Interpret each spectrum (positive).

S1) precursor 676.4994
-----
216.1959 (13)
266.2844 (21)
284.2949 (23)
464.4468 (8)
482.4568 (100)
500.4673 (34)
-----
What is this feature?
Likely formula C36H69NO10 ([M+H]+, ion C36H70NO10+). Estimated probability 0.96. Eluted at 33.3 min.
Assigned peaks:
  216.1959 C12H26NO2+
  266.2844 C18H36N+
  284.2949 C18H38NO+
  464.4468 C30H58NO2+
  482.4568 C30H60NO3+
  500.4673 C30H62NO4+
Structure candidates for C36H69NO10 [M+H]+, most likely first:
  CCCCCCCCCCCCCCCC(O)C(COC1OC(C(=O)O)C(O)C(O)C1O)NC(=O)C(O)CCCCCCCCCC (in silico): 0.19
  something else: 0.81

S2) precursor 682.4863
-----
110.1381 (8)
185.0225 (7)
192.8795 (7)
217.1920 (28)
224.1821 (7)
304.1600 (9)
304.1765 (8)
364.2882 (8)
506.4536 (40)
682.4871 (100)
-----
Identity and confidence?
Likely formula C36H69NO9 ([M+Na]+, ion C36H69NNaO9+). Class: Sphingolipids. Another ion of the same compound would help confirm this. Estimated probability 0.92. Eluted at 31.6 min.
Assigned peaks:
  304.1765 C14H26NO6+
  506.4536 C30H61NNaO3+
  682.4871 C36H69NNaO9+ precursor

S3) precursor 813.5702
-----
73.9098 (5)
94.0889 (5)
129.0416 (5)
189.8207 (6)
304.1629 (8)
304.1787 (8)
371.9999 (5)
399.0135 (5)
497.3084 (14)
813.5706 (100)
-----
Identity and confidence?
No confident match or formula. Eluted at 29.6 min.

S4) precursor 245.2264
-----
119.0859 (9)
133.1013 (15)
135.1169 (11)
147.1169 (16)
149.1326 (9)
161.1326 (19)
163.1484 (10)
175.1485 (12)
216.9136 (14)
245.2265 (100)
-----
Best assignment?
Ion formula C18H29+; adduct and structure open. Estimated probability 0.99. Eluted at 27.9 min.
Assigned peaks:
  119.0859 C9H11+
  133.1013 C10H13+
  135.1169 C10H15+
  147.1169 C11H15+ (loss of C7H14)
  149.1326 C11H17+ (loss of C7H12)
  161.1326 C12H17+ (loss of C6H12)
  163.1484 C12H19+ (loss of C6H10)
  175.1485 C13H19+ (loss of C5H10)
  245.2265 C18H29+ precursor
Structure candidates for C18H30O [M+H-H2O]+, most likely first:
  octadeca-7,9,12,15-tetraen-6-ol, CCC=CCC=CCC=CC=CC(O)CCCCC: 0.26
  octadeca-6,10,12,15-tetraen-9-ol, CCC=CCC=CC=CC(O)CC=CCCCCC: 0.21
  octadeca-4,6,9,12-tetraen-3-ol, CCCCCC=CCC=CCC=CC=CC(O)CC: 0.07
  octadeca-3,5,9,12-tetraen-7-ol, CCC=CC=CC(O)CC=CCC=CCCCCC: 0.06
  something else: 0.40

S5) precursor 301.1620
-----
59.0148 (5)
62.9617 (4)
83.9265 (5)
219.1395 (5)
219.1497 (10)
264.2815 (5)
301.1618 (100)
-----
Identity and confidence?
Not annotated. Eluted at 31.2 min.

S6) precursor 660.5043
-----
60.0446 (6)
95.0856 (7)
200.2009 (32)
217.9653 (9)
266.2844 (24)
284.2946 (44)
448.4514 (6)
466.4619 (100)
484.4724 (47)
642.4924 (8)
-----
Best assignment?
Likely formula C36H69NO9 ([M+H]+, ion C36H70NO9+). Class: Sphingolipids. Estimated probability 0.97. Eluted at 31.5 min.
Assigned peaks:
  60.0446 C2H6NO+
  95.0856 C7H11+
  200.2009 C12H26NO+
  266.2844 C18H36N+
  284.2946 C18H38NO+
  448.4514 C30H58NO+
  466.4619 C30H60NO2+
  484.4724 C30H62NO3+
  642.4924 C36H68NO8+ (loss of H2O)
Structure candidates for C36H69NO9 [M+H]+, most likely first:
  CCCCCCCCCCCCCCCC(O)C(COC1OC(C(=O)O)C(O)C(O)C1O)NC(=O)CCCCCCCCCCC (in silico): 0.20
  something else: 0.80

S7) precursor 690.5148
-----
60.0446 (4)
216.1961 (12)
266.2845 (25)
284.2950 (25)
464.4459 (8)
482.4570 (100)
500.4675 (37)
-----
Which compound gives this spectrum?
Ion formula C37H72NO10+; adduct and structure open. Class: Sphingolipids. Estimated probability 0.97. Eluted at 28.5 min.
Assigned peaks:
  60.0446 C2H6NO+
  216.1961 C12H26NO2+
  266.2845 C18H36N+
  284.2950 C18H38NO+
  464.4459 C30H58NO2+
  482.4570 C30H60NO3+
  500.4675 C30H62NO4+

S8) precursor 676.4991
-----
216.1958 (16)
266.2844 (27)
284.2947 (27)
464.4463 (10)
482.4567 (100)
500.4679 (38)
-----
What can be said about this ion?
Likely formula C36H69NO10 ([M+H]+, ion C36H70NO10+). Estimated probability 0.96. Eluted at 33.7 min.
Assigned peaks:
  216.1958 C12H26NO2+
  266.2844 C18H36N+
  284.2947 C18H38NO+
  464.4463 C30H58NO2+
  482.4567 C30H60NO3+
  500.4679 C30H62NO4+
Structure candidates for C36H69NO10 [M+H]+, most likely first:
  CCCCCCCCCCCCCCCC(O)C(COC1OC(C(=O)O)C(O)C(O)C1O)NC(=O)C(O)CCCCCCCCCC (in silico): 0.19
  something else: 0.81

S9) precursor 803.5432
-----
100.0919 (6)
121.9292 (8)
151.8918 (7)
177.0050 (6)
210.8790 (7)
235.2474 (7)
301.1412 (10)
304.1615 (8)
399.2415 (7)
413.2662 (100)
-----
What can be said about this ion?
Ion formula C48H76NaO8+; adduct and structure open. Class: Benzene and substituted derivatives. Estimated probability 0.97. Eluted at 28.7 min.
Assigned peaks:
  301.1412 C16H22NaO4+
  413.2662 C24H38NaO4+

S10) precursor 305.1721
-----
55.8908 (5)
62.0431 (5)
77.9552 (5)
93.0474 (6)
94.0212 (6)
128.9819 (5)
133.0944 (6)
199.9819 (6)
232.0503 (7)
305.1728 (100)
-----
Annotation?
No confident match or formula. Eluted at 33.0 min.

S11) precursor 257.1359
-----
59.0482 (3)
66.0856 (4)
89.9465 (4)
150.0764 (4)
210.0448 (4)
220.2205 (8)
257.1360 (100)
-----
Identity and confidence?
Unassigned. Eluted at 33.1 min.

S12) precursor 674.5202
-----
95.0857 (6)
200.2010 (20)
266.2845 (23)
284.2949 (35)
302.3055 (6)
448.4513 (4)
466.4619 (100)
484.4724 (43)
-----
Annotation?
Likely formula C37H71NO9 ([M+H]+, ion C37H72NO9+). Class: Sphingolipids. Estimated probability 0.96. Eluted at 29.3 min.
Assigned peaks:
  95.0857 C7H11+
  200.2010 C12H26NO+
  266.2845 C18H36N+
  284.2949 C18H38NO+
  302.3055 C18H40NO2+
  448.4513 C30H58NO+
  466.4619 C30H60NO2+
  484.4724 C30H62NO3+

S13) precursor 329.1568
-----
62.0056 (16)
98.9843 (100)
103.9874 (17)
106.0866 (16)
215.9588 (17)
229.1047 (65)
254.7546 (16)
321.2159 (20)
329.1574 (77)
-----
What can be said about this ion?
No annotation. Eluted at 31.9 min.

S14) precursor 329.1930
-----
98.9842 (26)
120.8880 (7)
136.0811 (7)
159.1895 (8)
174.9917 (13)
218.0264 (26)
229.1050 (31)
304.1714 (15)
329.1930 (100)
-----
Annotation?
Unassigned. Eluted at 31.2 min.

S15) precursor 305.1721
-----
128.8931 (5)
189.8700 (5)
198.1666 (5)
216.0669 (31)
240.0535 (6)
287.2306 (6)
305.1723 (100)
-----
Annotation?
No confident match or formula. Eluted at 31.2 min.

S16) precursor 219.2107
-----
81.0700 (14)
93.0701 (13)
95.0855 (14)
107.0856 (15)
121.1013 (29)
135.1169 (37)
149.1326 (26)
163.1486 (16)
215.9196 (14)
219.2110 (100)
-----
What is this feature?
Ion formula C16H27+; adduct and structure open. Estimated probability 1.00. Eluted at 27.4 min.
Assigned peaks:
  81.0700 C6H9+
  93.0701 C7H9+
  95.0855 C7H11+
  107.0856 C8H11+
  135.1169 C10H15+ (loss of C6H12)
  149.1326 C11H17+ (loss of C5H10)
  163.1486 C12H19+ (loss of C4H8)
  219.2110 C16H27+ precursor

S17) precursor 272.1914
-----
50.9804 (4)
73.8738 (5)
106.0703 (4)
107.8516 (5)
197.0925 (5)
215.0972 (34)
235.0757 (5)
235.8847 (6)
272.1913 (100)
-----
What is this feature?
No annotation. Eluted at 29.2 min.

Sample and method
Listed for the study as a whole: Synechococcus, environmental samples
Instrument: Q Exactive HF
Preparation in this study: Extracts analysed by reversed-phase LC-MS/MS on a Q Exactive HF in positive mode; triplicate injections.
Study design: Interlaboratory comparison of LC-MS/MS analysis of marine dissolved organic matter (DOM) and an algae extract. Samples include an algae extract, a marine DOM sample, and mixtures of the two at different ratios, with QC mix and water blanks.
Method: positive mode LC-MS/MS, Q Exactive HF
Material: algae extract
Data set: DOM Interlab-LCMS 2021 - Lab24
